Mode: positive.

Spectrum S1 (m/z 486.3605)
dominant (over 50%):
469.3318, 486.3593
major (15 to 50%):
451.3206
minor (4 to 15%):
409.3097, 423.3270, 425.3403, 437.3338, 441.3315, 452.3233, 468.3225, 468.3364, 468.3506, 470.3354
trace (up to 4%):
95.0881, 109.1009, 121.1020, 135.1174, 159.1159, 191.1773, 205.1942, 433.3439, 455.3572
The ion is C30H48NO4+. Likely class: Prenol lipids. (p = 1.00). Elutes at 11.9 min.
Assigned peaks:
  409.3097 C28H41O2+ loss of C2H7NO2
  423.3270 C29H43O2+ loss of CH5NO2
  425.3403 C29H45O2+ loss of CH3NO2
  451.3206 C30H43O3+ loss of H2O + NH3
  469.3318 C30H45O4+ loss of NH3
  486.3593 C30H48NO4+ (precursor)

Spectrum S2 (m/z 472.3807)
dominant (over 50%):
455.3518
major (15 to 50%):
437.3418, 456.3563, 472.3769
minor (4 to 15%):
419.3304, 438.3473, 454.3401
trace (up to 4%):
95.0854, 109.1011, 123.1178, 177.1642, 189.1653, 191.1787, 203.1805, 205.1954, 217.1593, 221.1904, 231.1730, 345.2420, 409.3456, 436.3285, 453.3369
The ion is C30H50NO3+. (p = 1.00). Elutes at 12.2 min.
Assigned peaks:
  419.3304 C30H43O+ loss of 2 H2O + NH3
  437.3418 C30H45O2+ loss of H2O + NH3
  455.3518 C30H47O3+ loss of NH3
  472.3769 C30H50NO3+ (precursor)

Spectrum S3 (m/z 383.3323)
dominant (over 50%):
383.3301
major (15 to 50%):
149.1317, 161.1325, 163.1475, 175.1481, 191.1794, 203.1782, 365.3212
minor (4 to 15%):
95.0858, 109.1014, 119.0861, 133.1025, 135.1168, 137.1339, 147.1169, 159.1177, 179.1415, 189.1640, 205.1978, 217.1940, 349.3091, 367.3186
The ion is C27H43O+. (p = 0.99). Elutes at 12.2 min.
Assigned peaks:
  95.0858 C7H11+
  109.1014 C8H13+
  119.0861 C9H11+
  147.1169 C11H15+
  159.1177 C12H15+
  217.1940 C16H25+
  365.3212 C27H41+ loss of H2O
  383.3301 C27H43O+ (precursor)

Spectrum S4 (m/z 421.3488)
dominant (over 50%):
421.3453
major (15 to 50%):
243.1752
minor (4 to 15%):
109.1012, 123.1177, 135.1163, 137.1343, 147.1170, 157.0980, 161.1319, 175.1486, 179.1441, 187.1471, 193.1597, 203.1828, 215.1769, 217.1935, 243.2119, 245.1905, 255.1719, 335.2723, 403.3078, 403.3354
Best ion formula, uncertain: C30H45O+. (p = 0.81). Elutes at 12.1 min.
Assigned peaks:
  109.1012 C8H13+
  147.1170 C11H15+
  179.1441 C12H19O+
  187.1471 C14H19+
  193.1597 C13H21O+
  243.1752 C17H23O+
  243.2119 C18H27+
  245.1905 C17H25O+
  335.2723 C25H35+ loss of C5H10O
  403.3354 C30H43+ loss of H2O
  421.3453 C30H45O+ (precursor)

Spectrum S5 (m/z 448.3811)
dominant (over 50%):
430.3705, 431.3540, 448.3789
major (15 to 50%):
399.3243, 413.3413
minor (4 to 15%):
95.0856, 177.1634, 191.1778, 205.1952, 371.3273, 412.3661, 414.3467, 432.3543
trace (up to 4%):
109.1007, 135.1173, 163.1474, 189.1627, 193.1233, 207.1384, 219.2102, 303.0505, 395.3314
The ion is C28H50NO3+. (p = 0.99). Elutes at 12.0 min.
Assigned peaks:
  95.0856 C7H11+
  177.1634 C13H21+
  193.1233 C12H17O2+
  205.1952 C15H25+
  207.1384 C13H19O2+
  219.2102 C16H27+
  395.3314 C28H43O+ loss of 2 H2O + NH3
  399.3243 C27H43O2+ loss of CH7NO
  413.3413 C28H45O2+ loss of H2O + NH3
  430.3705 C28H48NO2+ loss of H2O
  431.3540 C28H47O3+ loss of NH3
  448.3789 C28H50NO3+ (precursor)

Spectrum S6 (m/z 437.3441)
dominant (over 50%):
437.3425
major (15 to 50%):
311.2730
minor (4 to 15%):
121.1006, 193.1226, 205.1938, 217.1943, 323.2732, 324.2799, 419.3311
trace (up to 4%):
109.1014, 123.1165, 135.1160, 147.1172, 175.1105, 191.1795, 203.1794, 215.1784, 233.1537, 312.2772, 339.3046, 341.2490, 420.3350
The ion is C30H45O2+. (p = 1.00). Elutes at 12.0 min.
Assigned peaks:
  109.1014 C8H13+
  147.1172 C11H15+
  193.1226 C12H17O2+
  215.1784 C16H23+
  217.1943 C16H25+
  233.1537 C15H21O2+
  311.2730 C23H35+
  323.2732 C24H35+
  324.2799 C24H36+•
  339.3046 C25H39+ loss of C5H6O2
  341.2490 C23H33O2+ loss of C7H12
  419.3311 C30H43O+ loss of H2O
  437.3425 C30H45O2+ (precursor)

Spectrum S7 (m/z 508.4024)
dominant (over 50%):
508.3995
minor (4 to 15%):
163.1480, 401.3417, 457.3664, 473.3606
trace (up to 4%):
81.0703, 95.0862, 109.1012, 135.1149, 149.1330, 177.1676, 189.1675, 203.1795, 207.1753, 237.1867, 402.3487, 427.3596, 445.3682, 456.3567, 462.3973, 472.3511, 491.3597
Best ion formula, uncertain: C30H54NO5+. (p = 0.86). Elutes at 12.1 min.
Assigned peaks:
  81.0703 C6H9+
  95.0862 C7H11+
  109.1012 C8H13+
  207.1753 C14H23O+
  401.3417 C27H45O2+
  402.3487 C27H46O2+•
  427.3596 C29H47O2+ loss of CH7NO3
  445.3682 C29H49O3+ loss of CH5NO2
  473.3606 C30H49O4+ loss of H2O + NH3
  508.3995 C30H54NO5+ (precursor)

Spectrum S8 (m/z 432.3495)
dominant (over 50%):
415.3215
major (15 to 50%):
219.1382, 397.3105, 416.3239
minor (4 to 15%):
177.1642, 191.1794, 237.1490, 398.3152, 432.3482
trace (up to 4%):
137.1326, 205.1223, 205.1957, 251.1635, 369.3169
The ion is C27H46NO3+. (p = 0.99). Elutes at 11.9 min.
Assigned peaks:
  177.1642 C13H21+
  219.1382 C14H19O2+
  237.1490 C14H21O3+
  397.3105 C27H41O2+ loss of H2O + NH3
  415.3215 C27H43O3+ loss of NH3
  432.3482 C27H46NO3+ (precursor)

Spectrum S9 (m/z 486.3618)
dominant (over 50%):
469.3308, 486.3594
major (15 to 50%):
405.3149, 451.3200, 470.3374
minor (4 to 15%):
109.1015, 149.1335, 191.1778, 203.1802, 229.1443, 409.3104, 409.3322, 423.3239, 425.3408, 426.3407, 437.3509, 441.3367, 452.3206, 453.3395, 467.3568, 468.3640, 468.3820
C30H48NO4+; most likely C30H44O4 as [M+NH4]+. No structure assigned. (p = 0.91). Elutes at 12.2 min.
Assigned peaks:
  109.1015 C8H13+
  229.1443 C12H21O4+
  405.3149 C29H41O+ loss of CH7NO3
  409.3104 C28H41O2+ loss of C2H7NO2
  409.3322 C25H45O4+ loss of C5H3N
  423.3239 C29H43O2+ loss of CH5NO2
  425.3408 C29H45O2+ loss of CH3NO2
  441.3367 C29H45O3+ loss of CH3NO
  451.3200 C30H43O3+ loss of H2O + NH3
  469.3308 C30H45O4+ loss of NH3
  470.3374 C30H46O4+•
  486.3594 C30H48NO4+ (precursor)

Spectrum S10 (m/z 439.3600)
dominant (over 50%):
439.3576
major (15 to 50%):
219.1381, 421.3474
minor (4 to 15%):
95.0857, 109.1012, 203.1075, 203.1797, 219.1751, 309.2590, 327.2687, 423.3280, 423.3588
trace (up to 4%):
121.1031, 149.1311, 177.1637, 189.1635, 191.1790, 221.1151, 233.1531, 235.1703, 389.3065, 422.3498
The ion is C30H47O2+. (p = 1.00). Elutes at 12.1 min.
Assigned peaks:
  95.0857 C7H11+
  109.1012 C8H13+
  177.1637 C13H21+
  203.1075 C13H15O2+
  219.1381 C14H19O2+
  219.1751 C15H23O+
  233.1531 C15H21O2+
  235.1703 C15H23O2+
  309.2590 C23H33+
  327.2687 C23H35O+
  421.3474 C30H45O+ loss of H2O
  423.3280 C29H43O2+ loss of CH4
  439.3576 C30H47O2+ (precursor)

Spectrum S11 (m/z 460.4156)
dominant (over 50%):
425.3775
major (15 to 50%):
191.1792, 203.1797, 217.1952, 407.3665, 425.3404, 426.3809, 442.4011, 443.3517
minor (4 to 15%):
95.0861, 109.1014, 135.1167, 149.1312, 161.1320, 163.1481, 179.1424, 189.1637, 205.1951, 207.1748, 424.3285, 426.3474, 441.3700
C30H54NO2+; most likely C30H50O2 as [M+NH4]+. No structure assigned. (p = 0.98). Elutes at 12.0 min.
Assigned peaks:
  95.0861 C7H11+
  109.1014 C8H13+
  179.1424 C12H19O+
  205.1951 C15H25+
  207.1748 C14H23O+
  217.1952 C16H25+
  407.3665 C30H47+ loss of 2 H2O + NH3
  425.3775 C30H49O+ loss of H2O + NH3

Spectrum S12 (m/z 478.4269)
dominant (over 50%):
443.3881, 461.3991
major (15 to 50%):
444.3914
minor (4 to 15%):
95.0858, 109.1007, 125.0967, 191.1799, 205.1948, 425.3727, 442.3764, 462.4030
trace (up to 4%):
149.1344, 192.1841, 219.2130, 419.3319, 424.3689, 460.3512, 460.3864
C30H56NO3+; most likely C30H52O3 as [M+NH4]+. No structure assigned. (p = 0.94). Elutes at 12.0 min.
Assigned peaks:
  95.0858 C7H11+
  109.1007 C8H13+
  125.0967 C8H13O+
  205.1948 C15H25+
  443.3881 C30H51O2+ loss of H2O + NH3
  461.3991 C30H53O3+ loss of NH3

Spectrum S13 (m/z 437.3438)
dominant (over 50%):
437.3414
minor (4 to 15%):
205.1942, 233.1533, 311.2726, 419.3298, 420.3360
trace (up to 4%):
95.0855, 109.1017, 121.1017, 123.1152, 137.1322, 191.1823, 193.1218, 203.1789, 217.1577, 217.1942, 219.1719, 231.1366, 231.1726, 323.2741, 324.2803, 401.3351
The ion is C30H45O2+. (p = 0.99). Elutes at 12.0 min.
Assigned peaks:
  95.0855 C7H11+
  109.1017 C8H13+
  137.1322 C10H17+
  193.1218 C12H17O2+
  205.1942 C15H25+
  217.1577 C15H21O+
  217.1942 C16H25+
  231.1366 C15H19O2+
  233.1533 C15H21O2+
  311.2726 C23H35+
  323.2741 C24H35+
  324.2803 C24H36+•
  419.3298 C30H43O+ loss of H2O
  437.3414 C30H45O2+ (precursor)

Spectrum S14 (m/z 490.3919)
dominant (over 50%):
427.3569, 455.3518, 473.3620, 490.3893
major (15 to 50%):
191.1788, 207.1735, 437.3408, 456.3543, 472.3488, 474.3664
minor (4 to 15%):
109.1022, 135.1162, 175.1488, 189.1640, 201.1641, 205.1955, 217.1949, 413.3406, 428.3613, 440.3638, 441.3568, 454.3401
The ion is C30H52NO4+. (p = 1.00). Elutes at 12.0 min.
Assigned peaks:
  201.1641 C15H21+
  205.1955 C15H25+
  207.1735 C14H23O+
  217.1949 C16H25+
  413.3406 C28H45O2+ loss of C2H7NO2
  427.3569 C29H47O2+ loss of CH5NO2
  437.3408 C30H45O2+ loss of 2 H2O + NH3
  455.3518 C30H47O3+ loss of H2O + NH3
  473.3620 C30H49O4+ loss of NH3
  490.3893 C30H52NO4+ (precursor)

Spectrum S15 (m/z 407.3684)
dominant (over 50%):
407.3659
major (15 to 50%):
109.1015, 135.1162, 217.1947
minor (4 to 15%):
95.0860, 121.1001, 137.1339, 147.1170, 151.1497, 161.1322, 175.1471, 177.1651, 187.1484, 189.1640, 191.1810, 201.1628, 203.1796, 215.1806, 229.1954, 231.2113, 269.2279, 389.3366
The ion is C30H47+. (p = 0.96). Elutes at 12.1 min.
Candidates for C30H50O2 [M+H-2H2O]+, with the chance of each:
  Betulin, C=C(C)C1CCC2(CO)CCC3(C)C(CCC4C5(C)CCC(O)C(C)(C)C5CCC43C)C12: 0.13
  not listed: 0.87
Assigned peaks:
  95.0860 C7H11+
  109.1015 C8H13+
  147.1170 C11H15+
  187.1484 C14H19+
  201.1628 C15H21+
  215.1806 C16H23+
  217.1947 C16H25+
  229.1954 C17H25+
  231.2113 C17H27+
  269.2279 C20H29+
  407.3659 C30H47+ (precursor)

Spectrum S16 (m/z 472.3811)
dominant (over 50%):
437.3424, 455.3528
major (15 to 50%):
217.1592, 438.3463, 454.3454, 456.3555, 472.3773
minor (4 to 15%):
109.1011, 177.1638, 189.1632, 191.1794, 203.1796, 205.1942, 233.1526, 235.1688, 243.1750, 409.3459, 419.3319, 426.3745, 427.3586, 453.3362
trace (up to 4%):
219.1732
The ion is C30H50NO3+. (p = 1.00). Elutes at 11.9 min.
Assigned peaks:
  109.1011 C8H13+
  177.1638 C13H21+
  205.1942 C15H25+
  217.1592 C15H21O+
  233.1526 C15H21O2+
  235.1688 C15H23O2+
  243.1750 C17H23O+
  409.3459 C29H45O+ loss of CH5NO2
  419.3319 C30H43O+ loss of 2 H2O + NH3
  426.3745 C29H48NO+ loss of CH2O2
  427.3586 C29H47O2+ loss of CH3NO
  437.3424 C30H45O2+ loss of H2O + NH3
  454.3454 C30H46O3+•
  455.3528 C30H47O3+ loss of NH3
  472.3773 C30H50NO3+ (precursor)

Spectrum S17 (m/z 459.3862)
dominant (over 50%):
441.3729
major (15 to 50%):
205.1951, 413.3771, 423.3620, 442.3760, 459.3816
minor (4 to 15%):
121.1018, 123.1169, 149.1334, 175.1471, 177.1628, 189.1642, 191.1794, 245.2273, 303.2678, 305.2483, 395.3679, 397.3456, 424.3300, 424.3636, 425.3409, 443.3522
C30H51O3+; most likely C30H50O3 as [M+H]+. No structure assigned. (p = 0.98). Elutes at 11.9 min.
Assigned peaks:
  177.1628 C13H21+
  205.1951 C15H25+
  245.2273 C18H29+
  303.2678 C21H35O+
  305.2483 C20H33O2+
  395.3679 C29H47+ loss of CH2O2 + H2O
  397.3456 C28H45O+ loss of C2H6O2
  413.3771 C29H49O+ loss of CH2O2
  423.3620 C30H47O+ loss of 2 H2O
  425.3409 C29H45O2+ loss of CH6O
  441.3729 C30H49O2+ loss of H2O
  443.3522 C29H47O3+ loss of CH4
  459.3816 C30H51O3+ (precursor)

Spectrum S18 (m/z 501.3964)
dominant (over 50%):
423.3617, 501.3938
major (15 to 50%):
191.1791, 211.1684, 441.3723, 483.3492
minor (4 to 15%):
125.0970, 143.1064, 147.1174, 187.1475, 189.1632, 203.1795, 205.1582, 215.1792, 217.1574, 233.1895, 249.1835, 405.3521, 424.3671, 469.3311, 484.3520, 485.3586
The ion is C32H53O4+. (p = 1.00). Elutes at 12.0 min.
Assigned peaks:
  125.0970 C8H13O+
  143.1064 C8H15O2+
  147.1174 C11H15+
  187.1475 C14H19+
  205.1582 C14H21O+
  211.1684 C13H23O2+
  215.1792 C16H23+
  217.1574 C15H21O+
  233.1895 C16H25O+
  249.1835 C16H25O2+
  405.3521 C30H45+ loss of C2H8O4
  423.3617 C30H47O+ loss of C2H6O3
  441.3723 C30H49O2+ loss of C2H4O2
  501.3938 C32H53O4+ (precursor)

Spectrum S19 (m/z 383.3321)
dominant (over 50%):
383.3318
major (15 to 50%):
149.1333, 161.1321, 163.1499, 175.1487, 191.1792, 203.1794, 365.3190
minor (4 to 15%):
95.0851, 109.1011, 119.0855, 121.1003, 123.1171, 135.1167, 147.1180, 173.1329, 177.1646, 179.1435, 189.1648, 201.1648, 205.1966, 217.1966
The ion is C27H43O+. (p = 0.99). Elutes at 12.0 min.
Assigned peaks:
  95.0851 C7H11+
  109.1011 C8H13+
  119.0855 C9H11+
  173.1329 C13H17+
  177.1646 C13H21+
  179.1435 C12H19O+
  201.1648 C15H21+
  365.3190 C27H41+ loss of H2O
  383.3318 C27H43O+ (precursor)

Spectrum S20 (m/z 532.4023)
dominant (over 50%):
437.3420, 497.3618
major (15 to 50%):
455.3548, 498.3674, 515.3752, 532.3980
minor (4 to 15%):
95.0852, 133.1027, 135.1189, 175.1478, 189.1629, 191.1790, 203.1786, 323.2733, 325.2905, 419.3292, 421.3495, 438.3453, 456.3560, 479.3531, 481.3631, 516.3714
C32H54NO5+; most likely C32H50O5 as [M+NH4]+. No structure assigned. Likely class: Prenol lipids. (p = 0.93). Elutes at 12.0 min.
Assigned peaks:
  95.0852 C7H11+
  323.2733 C24H35+
  325.2905 C24H37+
  419.3292 C30H43O+
  437.3420 C30H45O2+ loss of C2H9NO3
  479.3531 C32H47O3+ loss of 2 H2O + NH3
  497.3618 C32H49O4+ loss of H2O + NH3
  515.3752 C32H51O5+ loss of NH3
  516.3714 C31H50NO5+ loss of CH4
  532.3980 C32H54NO5+ (precursor)

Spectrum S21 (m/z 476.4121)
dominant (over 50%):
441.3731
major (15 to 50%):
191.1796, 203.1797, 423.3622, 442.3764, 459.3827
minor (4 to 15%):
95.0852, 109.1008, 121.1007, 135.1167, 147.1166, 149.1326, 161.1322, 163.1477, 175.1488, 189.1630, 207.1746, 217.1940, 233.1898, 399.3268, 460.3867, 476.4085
The ion is C30H54NO3+. (p = 1.00). Elutes at 12.0 min.
Assigned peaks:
  95.0852 C7H11+
  109.1008 C8H13+
  147.1166 C11H15+
  207.1746 C14H23O+
  217.1940 C16H25+
  233.1898 C16H25O+
  399.3268 C27H43O2+ loss of C3H11NO
  423.3622 C30H47O+ loss of 2 H2O + NH3
  441.3731 C30H49O2+ loss of H2O + NH3
  459.3827 C30H51O3+ loss of NH3
  476.4085 C30H54NO3+ (precursor)

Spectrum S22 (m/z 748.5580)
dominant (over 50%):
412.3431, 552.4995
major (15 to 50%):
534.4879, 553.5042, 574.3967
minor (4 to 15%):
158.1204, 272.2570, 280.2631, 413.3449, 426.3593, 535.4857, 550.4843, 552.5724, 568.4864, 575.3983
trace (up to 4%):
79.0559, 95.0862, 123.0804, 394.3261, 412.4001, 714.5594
No confident match or formula. Elutes at 12.1 min.

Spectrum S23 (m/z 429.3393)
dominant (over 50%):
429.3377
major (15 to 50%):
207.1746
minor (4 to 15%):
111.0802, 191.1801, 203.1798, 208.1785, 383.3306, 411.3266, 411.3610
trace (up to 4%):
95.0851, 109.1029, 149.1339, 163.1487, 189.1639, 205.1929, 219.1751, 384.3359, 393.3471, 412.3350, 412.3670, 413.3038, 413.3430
The ion is C28H45O3+. (p = 0.99). Elutes at 12.0 min.
Assigned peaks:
  95.0851 C7H11+
  111.0802 C7H11O+
  207.1746 C14H23O+
  219.1751 C15H23O+
  383.3306 C27H43O+ loss of CH2O2
  411.3266 C28H43O2+ loss of H2O
  413.3038 C27H41O3+ loss of CH4
  429.3377 C28H45O3+ (precursor)

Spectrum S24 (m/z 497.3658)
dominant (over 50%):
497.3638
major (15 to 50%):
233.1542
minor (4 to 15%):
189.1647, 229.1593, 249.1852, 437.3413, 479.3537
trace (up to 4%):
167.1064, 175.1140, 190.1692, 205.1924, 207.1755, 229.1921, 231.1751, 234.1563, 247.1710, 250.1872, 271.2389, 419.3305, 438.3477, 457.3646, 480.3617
The ion is C32H49O4+. (p = 1.00). Elutes at 12.1 min.
Assigned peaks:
  167.1064 C10H15O2+
  207.1755 C14H23O+
  229.1593 C16H21O+
  231.1751 C16H23O+
  233.1542 C15H21O2+
  249.1852 C16H25O2+
  419.3305 C30H43O+ loss of C2H6O3
  437.3413 C30H45O2+ loss of C2H4O2
  479.3537 C32H47O3+ loss of H2O
  497.3638 C32H49O4+ (precursor)

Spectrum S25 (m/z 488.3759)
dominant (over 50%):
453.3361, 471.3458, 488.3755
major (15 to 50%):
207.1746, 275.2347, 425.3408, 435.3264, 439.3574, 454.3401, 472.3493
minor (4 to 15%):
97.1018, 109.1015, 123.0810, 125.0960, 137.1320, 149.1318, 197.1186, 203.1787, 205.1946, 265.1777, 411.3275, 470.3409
The ion is C30H50NO4+. (p = 1.00). Elutes at 12.1 min.
Assigned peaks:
  97.1018 C7H13+
  109.1015 C8H13+
  123.0810 C8H11O+
  125.0960 C8H13O+
  137.1320 C10H17+
  205.1946 C15H25+
  207.1746 C14H23O+
  411.3275 C28H43O2+ loss of C2H7NO2
  425.3408 C29H45O2+ loss of CH5NO2
  435.3264 C30H43O2+ loss of 2 H2O + NH3
  453.3361 C30H45O3+ loss of H2O + NH3
  470.3409 C30H46O4+•
  471.3458 C30H47O4+ loss of NH3
  488.3755 C30H50NO4+ (precursor)

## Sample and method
Source given for the study: eudicotyledons
MS platform: Maxis II q-TOF
Preparation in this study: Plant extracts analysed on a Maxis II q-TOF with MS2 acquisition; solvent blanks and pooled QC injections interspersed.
Dataset: Various plant parts
Accession: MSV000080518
